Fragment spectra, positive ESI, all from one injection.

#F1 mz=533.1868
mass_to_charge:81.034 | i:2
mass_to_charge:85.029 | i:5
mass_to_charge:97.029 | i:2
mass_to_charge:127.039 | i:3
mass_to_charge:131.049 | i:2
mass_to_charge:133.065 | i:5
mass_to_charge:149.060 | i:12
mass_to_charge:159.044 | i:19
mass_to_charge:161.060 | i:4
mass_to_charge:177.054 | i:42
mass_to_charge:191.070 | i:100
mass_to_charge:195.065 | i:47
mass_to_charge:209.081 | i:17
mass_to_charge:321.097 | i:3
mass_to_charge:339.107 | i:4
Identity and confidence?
The ion is C23H33O14+. Class: Prenol lipids. (p = 1.00). Retention 2.9 min.
Structure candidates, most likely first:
  COC(=O)C1=COC(OC2OC(COC3OC(CO)C(O)C(O)C3O)C(O)C(O)C2O)C2C1C=CC2(C)O as [M+H-H2O]+ (in silico), p=0.05
  COC(=O)C1=COC(OC2OC(CO)C(O)C(O)C2O)C2C1C=CC2(C)OC1OC(CO)C(O)C(O)C1O as [M+H-H2O]+ (in silico), p=0.04
  COC(=O)C1=COC(OC2OC(COC(C)=O)C(O)C(O)C2O)C2C1C(OC(C)=O)CC2(C)OC(C)=O as [M+H]+, p=0.03
  something else, p=0.88
Fragment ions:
  85.029 = C4H5O2+
  133.065 = C9H9O+
  149.060 = C9H9O2+
  159.044 = C10H7O2+
  177.054 = C10H9O3+
  191.070 = C11H11O3+
  195.065 = C10H11O4+
  209.081 = C11H13O4+

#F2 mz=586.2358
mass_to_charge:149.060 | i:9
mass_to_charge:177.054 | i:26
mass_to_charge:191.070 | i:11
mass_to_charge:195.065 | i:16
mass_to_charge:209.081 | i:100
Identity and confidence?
C23H40NO16+; most likely C23H36O16 as [M+NH4]+. No structure assigned. Class: Prenol lipids. (p = 0.99). Retention 2.9 min.
Structure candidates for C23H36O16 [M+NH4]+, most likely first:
  COC(=O)C1=COC(OC2OC(COC3OC(CO)C(O)C(O)C3O)C(O)C(O)C2O)C2C(C)(O)CCC12O, p=0.12
  COC(=O)C1=COC(OC2OC(COC3OC(CO)C(O)C(O)C3O)C(O)C(O)C2O)C2C(C)C(O)CC12O, p=0.06
  something else, p=0.82
Fragment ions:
  149.060 = C9H9O2+
  177.054 = C10H9O3+
  191.070 = C11H11O3+
  195.065 = C10H11O4+
  209.081 = C11H13O4+

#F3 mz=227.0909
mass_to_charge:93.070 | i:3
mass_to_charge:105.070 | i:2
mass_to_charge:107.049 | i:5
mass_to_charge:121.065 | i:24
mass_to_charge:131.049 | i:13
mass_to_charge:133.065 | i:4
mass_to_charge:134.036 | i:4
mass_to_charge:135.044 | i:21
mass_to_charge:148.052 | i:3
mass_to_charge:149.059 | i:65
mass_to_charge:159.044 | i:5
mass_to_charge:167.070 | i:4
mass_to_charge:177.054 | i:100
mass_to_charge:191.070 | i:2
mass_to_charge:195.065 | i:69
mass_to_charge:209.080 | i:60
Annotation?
C11H15O5+; most likely C11H14O5 as [M+H]+. No structure assigned. Class: Prenol lipids. (p = 0.99). Retention 2.9 min.
Structure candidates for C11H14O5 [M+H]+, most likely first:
  Genipin, COC(=O)C1=COC(O)C2C(CO)=CCC12, p=0.30
  COC1OC=C(C(=O)O)C2CC=C(CO)C12, p=0.06
  COC(=O)C1=COC(O)C2C(C)C(=O)CC12 (in silico), p=0.05
  COC(=O)C1=COC2(O)OCC3CCC1C32, p=0.05
  COC(=O)C1=COC2OCC3C(O)CC1C23, p=0.05
  something else, p=0.49
Fragment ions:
  107.049 = C7H7O+
  121.065 = C8H9O+
  131.049 = C9H7O+ (C2H8O4 lost)
  135.044 = C8H7O2+ (C3H8O3 lost)
  149.059 = C9H9O2+ (C2H6O3 lost)
  159.044 = C10H7O2+ (CH8O3 lost)
  177.054 = C10H9O3+ (CH6O2 lost)
  195.065 = C10H11O4+ (CH4O lost)
  209.080 = C11H13O4+ (H2O lost)

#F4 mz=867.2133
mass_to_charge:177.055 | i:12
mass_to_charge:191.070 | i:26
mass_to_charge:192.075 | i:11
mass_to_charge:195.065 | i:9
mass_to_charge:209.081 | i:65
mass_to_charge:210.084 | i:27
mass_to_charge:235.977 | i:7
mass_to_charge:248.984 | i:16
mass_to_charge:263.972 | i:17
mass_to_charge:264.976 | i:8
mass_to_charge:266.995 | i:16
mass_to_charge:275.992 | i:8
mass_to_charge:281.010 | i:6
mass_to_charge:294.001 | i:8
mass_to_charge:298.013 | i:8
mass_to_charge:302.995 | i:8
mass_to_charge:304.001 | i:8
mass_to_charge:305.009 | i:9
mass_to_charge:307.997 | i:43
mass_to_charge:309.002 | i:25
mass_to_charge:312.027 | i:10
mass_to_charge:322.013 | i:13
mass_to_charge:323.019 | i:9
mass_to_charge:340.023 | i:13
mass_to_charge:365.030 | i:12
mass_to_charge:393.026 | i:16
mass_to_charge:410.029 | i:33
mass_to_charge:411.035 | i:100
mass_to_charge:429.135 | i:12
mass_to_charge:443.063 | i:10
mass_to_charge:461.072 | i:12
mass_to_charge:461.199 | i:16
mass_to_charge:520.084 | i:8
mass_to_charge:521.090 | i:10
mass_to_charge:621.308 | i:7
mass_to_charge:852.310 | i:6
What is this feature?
Unassigned. Retention 2.9 min.

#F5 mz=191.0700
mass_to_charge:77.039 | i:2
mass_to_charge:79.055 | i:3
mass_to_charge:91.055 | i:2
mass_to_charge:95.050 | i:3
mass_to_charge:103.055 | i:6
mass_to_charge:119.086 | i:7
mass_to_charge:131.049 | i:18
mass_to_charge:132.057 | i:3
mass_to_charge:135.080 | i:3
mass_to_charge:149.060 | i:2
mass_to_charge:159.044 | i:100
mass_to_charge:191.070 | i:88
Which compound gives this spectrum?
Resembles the [M+H-H2O]+ spectrum of Sinapyl alcohol (COc1cc(C=CCO)cc(OC)c1O, m/z 193.0859); the precursor differs by -H2. That gives C11H11O3+. Treat the relationship as a lead only. Co-elutes with F4, which gives this ion as a fragment: possibly formed in the source. Retention 3.0 min.
Fragment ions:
  77.039 = C6H5+
  79.055 = C6H7+
  91.055 = C7H7+
  95.050 = C6H7O+ (C5H4O2 lost)
  103.055 = C8H7+ (C3H4O3 lost)
  119.086 = C9H11+ (C2O3 lost)
  131.049 = C9H7O+ (C2H4O2 lost)
  135.080 = C9H11O+ (C2O2 lost)
  149.060 = C9H9O2+ (C2H2O lost)
  159.044 = C10H7O2+ (CH4O lost)
  191.070 = C11H11O3+ precursor

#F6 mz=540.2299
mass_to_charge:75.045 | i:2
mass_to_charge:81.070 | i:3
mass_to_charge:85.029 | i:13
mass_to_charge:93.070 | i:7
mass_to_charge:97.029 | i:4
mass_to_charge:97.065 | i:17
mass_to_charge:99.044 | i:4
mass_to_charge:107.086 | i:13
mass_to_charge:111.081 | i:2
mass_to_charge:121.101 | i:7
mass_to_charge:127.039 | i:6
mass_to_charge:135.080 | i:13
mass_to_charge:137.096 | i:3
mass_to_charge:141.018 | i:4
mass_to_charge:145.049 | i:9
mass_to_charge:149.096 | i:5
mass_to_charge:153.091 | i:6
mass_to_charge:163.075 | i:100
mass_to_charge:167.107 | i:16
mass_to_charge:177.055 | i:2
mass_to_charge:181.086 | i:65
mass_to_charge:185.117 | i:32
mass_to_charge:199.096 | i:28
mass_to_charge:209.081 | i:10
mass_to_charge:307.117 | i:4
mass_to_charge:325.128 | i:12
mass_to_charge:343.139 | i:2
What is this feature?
C22H38NO14+; most likely C22H34O14 as [M+NH4]+. No structure assigned. (p = 0.93). Retention 3.0 min.
Fragment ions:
  85.029 = C4H5O2+
  93.070 = C7H9+
  97.029 = C5H5O2+
  97.065 = C6H9O+
  107.086 = C8H11+
  121.101 = C9H13+
  127.039 = C6H7O3+
  135.080 = C9H11O+
  145.049 = C6H9O4+
  149.096 = C10H13O+
  153.091 = C9H13O2+
  163.075 = C10H11O2+
  167.107 = C10H15O2+
  181.086 = C10H13O3+
  185.117 = C10H17O3+
  199.096 = C10H15O4+
  209.081 = C11H13O4+

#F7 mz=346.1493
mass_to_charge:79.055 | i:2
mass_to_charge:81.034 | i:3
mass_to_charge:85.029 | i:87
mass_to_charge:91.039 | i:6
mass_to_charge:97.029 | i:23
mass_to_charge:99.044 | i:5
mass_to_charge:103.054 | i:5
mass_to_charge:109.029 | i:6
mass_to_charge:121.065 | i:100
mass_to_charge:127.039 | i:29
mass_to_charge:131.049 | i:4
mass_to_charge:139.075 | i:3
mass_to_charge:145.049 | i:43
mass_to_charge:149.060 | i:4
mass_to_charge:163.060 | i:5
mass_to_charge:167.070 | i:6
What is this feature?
C15H24NO8+; most likely C15H20O8 as [M+NH4]+. No structure assigned. (p = 1.00). Retention 3.0 min.
Structure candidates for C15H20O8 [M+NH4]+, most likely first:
  3-phenyllactyl-glucose, O=C(OC1OC(CO)C(O)C(O)C1O)C(O)Cc1ccccc1, p=0.14
  O=C(O)C(Cc1ccccc1)OC1OC(CO)C(O)C(O)C1O (in silico), p=0.06
  O=C(O)C(COC1OC(CO)C(O)C(O)C1O)c1ccccc1, p=0.03
  something else, p=0.77
Fragment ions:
  85.029 = C4H5O2+
  91.039 = C3H7O3+
  97.029 = C5H5O2+
  99.044 = C5H7O2+
  103.054 = C8H7+
  109.029 = C6H5O2+
  121.065 = C8H9O+
  127.039 = C6H7O3+
  145.049 = C6H9O4+
  163.060 = C6H11O5+
  167.070 = C9H11O3+

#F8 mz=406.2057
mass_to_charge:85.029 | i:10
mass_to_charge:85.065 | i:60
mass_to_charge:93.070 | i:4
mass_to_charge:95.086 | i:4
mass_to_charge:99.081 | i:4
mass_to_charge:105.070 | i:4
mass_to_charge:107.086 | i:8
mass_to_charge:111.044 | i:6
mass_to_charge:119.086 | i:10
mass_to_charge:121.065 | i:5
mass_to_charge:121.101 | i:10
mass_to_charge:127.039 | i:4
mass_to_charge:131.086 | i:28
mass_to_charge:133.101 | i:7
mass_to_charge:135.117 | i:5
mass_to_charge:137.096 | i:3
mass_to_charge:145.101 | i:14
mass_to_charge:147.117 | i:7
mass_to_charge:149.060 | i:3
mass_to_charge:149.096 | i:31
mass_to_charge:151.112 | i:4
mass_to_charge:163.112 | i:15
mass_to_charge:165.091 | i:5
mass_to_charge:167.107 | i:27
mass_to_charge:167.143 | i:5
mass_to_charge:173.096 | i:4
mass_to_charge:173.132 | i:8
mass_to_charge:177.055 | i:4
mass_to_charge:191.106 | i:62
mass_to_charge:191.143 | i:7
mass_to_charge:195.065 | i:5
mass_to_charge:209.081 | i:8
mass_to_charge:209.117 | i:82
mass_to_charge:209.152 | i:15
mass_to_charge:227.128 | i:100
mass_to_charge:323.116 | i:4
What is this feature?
Level 3: C18H28O9 | [M+NH4]+ | 12:4+3O fatty acyl hexoside or isomer | O=C(O)CC1CCC(=O)C1CC=CCCOC1OC(CO)C(O)C(O)C1O. Belongs to Lipids and lipid-like molecules / Fatty Acyls. Retention 3.0 min.
Fragment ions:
  85.029 = C4H5O2+
  85.065 = C5H9O+
  93.070 = C7H9+
  99.081 = C6H11O+
  105.070 = C8H9+
  107.086 = C8H11+
  111.044 = C6H7O2+
  119.086 = C9H11+
  121.065 = C8H9O+
  121.101 = C9H13+
  131.086 = C10H11+
  135.117 = C10H15+
  137.096 = C9H13O+
  145.101 = C11H13+
  149.096 = C10H13O+
  163.112 = C11H15O+
  165.091 = C10H13O2+
  167.107 = C10H15O2+
  173.096 = C12H13O+
  191.106 = C12H15O2+
  209.117 = C12H17O3+
  227.128 = C12H19O4+

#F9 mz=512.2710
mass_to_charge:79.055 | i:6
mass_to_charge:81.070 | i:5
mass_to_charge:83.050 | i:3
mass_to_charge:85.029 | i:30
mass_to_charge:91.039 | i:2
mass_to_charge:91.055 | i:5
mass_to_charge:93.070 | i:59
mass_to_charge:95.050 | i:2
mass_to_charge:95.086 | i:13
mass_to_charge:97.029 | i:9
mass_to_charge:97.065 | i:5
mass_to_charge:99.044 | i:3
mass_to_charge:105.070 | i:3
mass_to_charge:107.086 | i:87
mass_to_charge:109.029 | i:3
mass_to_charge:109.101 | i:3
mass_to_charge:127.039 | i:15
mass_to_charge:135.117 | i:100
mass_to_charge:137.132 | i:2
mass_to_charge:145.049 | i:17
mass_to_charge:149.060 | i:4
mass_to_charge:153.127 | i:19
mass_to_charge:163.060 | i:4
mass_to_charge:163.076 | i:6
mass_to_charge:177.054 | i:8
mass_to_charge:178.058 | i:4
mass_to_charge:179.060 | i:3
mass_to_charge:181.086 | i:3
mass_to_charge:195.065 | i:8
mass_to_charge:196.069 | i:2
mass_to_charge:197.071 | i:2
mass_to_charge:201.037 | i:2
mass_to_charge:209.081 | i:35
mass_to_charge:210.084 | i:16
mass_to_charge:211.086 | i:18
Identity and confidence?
C22H42NO12+; most likely C22H38O12 as [M+NH4]+. No structure assigned. Class: Prenol lipids. (p = 0.96). Retention 3.1 min.
Fragment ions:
  79.055 = C6H7+
  81.070 = C6H9+
  85.029 = C4H5O2+
  91.055 = C7H7+
  93.070 = C7H9+
  95.086 = C7H11+
  97.029 = C5H5O2+
  97.065 = C6H9O+
  107.086 = C8H11+
  127.039 = C6H7O3+
  135.117 = C10H15+
  145.049 = C6H9O4+
  153.127 = C10H17O+
  163.060 = C6H11O5+
  163.076 = C10H11O2+
  177.054 = C10H9O3+
  195.065 = C10H11O4+
  209.081 = C11H13O4+

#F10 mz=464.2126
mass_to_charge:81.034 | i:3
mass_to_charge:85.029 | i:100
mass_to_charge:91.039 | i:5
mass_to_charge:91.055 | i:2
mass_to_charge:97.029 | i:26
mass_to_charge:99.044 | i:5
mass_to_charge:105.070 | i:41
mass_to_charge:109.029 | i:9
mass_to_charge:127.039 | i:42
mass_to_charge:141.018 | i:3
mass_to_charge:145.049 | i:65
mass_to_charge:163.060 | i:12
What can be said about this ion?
C20H34NO11+; most likely C20H30O11 as [M+NH4]+. No structure assigned. Class: Organooxygen compounds. (p = 1.00). Retention 3.1 min.
Structure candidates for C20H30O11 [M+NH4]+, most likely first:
  OCC1OC(OCC2OC(OCCc3ccccc3)C(O)C(O)C2O)C(O)C(O)C1O, p=0.13
  Phenethyl sophoroside, OCC1OC(OC2C(OCCc3ccccc3)OC(CO)C(O)C2O)C(O)C(O)C1O, p=0.07
  something else, p=0.80
Fragment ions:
  85.029 = C4H5O2+
  91.039 = C3H7O3+
  97.029 = C5H5O2+
  99.044 = C5H7O2+
  105.070 = C8H9+
  109.029 = C6H5O2+
  127.039 = C6H7O3+
  145.049 = C6H9O4+
  163.060 = C6H11O5+

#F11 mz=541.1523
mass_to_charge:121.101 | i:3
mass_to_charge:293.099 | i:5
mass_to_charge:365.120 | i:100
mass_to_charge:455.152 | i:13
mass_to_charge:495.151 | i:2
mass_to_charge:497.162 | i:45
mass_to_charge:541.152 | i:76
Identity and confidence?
C22H30NaO14+; most likely C22H30O14 as [M+Na]+. No structure assigned. (p = 0.97). Retention 3.1 min.
Fragment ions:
  293.099 = C13H18NaO6+
  365.120 = C16H22NaO8+
  455.152 = C19H28NaO11+ (C3H2O3 lost)
  497.162 = C21H30NaO12+ (CO2 lost)
  541.152 = C22H30NaO14+ precursor

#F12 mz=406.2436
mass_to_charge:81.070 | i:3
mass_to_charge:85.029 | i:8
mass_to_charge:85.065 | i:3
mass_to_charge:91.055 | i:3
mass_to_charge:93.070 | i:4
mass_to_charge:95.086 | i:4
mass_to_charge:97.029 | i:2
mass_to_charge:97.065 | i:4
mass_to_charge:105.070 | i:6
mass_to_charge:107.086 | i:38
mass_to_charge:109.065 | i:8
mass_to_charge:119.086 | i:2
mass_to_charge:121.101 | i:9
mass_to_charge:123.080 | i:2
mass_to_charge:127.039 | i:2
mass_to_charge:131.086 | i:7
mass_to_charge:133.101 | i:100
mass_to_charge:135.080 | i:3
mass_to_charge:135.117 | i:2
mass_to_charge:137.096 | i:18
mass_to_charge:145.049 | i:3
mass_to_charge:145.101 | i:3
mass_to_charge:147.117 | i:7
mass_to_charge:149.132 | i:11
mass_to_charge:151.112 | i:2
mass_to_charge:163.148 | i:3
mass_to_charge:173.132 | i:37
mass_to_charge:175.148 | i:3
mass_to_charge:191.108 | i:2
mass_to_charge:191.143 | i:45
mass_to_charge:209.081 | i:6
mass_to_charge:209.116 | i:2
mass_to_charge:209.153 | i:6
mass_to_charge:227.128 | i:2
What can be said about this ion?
C19H36NO8+; most likely C19H32O8 as [M+NH4]+. No structure assigned. Class: Prenol lipids. (p = 0.98). Retention 3.1 min.
Fragment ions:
  85.029 = C4H5O2+
  93.070 = C7H9+
  105.070 = C8H9+
  107.086 = C8H11+
  109.065 = C7H9O+
  121.101 = C9H13+
  131.086 = C10H11+
  133.101 = C10H13+
  137.096 = C9H13O+
  147.117 = C11H15+
  149.132 = C11H17+
  173.132 = C13H17+
  191.143 = C13H19O+
  209.081 = C11H13O4+
  209.153 = C13H21O2+

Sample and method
Organism: Stachytarpheta cayennensis
Instrument: Q Exactive
Preparation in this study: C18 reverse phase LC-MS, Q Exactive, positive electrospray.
This injection: material: plant; method: C18 reverse phase, positive mode, Q Exactive; extract: methanol-water (4:1); latitude and longitude as deposited: 21.62 N, 158.02 W
Data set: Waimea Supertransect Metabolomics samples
